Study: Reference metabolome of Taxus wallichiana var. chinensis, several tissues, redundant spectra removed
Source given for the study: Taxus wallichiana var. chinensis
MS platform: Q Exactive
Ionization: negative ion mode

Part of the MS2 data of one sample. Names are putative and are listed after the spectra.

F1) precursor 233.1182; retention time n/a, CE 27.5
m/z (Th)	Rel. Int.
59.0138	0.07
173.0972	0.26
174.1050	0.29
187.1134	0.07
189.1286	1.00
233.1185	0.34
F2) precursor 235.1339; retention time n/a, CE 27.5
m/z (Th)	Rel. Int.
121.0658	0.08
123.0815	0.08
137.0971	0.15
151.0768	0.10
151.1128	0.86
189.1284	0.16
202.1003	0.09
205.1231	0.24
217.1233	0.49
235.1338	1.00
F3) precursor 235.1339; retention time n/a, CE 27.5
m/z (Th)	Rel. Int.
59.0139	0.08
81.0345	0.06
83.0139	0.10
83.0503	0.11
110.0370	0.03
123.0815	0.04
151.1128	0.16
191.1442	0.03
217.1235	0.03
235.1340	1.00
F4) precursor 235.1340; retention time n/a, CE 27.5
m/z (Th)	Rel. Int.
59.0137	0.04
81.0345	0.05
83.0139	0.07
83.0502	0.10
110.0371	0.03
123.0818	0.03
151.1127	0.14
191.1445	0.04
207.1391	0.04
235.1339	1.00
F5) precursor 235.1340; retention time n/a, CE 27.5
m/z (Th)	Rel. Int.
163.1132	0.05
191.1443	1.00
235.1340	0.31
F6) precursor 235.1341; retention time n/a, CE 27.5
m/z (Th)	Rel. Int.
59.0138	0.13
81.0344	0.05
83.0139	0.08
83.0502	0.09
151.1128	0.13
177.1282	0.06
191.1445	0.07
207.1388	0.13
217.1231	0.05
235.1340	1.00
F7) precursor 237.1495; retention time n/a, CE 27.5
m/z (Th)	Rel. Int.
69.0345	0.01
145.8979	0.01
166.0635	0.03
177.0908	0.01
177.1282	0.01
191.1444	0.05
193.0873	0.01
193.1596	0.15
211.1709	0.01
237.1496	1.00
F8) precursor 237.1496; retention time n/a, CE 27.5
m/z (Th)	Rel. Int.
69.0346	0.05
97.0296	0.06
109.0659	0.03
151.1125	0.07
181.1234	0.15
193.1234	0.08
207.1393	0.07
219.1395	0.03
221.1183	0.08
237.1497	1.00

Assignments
F1 (233.1182): Peaks explained: 189.1286 C13H17O-, 173.0972 C12H13O-, 59.0138 C2H3O2-. Ion formula C14H17O3-; adduct and structure open.
F2 (235.1339): Ion formula C14H19O3-; adduct and structure open.
F3 (235.1339): Ion formula C14H19O3-; adduct and structure open.
F4 (235.1340): Peaks explained: 151.1127 C10H15O-, 83.0502 C5H7O-, 83.0139 C4H3O2-. Ion formula C14H19O3-; adduct and structure open.
F5 (235.1340): Ion formula C14H19O3-; adduct and structure open.
F6 (235.1341): Fragment formulas: 207.1388 C13H19O2-, 191.1445 C13H19O-, 151.1128 C10H15O-, 83.0502 C5H7O-, 83.0139 C4H3O2-, 59.0138 C2H3O2-. Ion formula C14H19O3-; adduct and structure open.
F7 (237.1495): Ion formula C14H21O3-; adduct and structure open.
F8 (237.1496): Ion formula C14H21O3-; adduct and structure open.
